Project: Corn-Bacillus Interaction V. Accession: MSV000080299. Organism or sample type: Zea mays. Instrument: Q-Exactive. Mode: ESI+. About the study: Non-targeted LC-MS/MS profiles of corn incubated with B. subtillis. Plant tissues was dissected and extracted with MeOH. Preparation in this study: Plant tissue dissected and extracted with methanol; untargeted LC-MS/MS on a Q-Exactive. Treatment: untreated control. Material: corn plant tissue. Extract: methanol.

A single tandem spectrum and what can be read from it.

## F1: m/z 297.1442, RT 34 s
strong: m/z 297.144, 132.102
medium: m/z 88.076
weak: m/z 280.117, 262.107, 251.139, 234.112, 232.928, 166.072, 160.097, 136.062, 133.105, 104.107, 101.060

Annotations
F1 (297.1442): Best ion formula, uncertain: C14H21N2O5+. Another ion of the same compound would help confirm this.
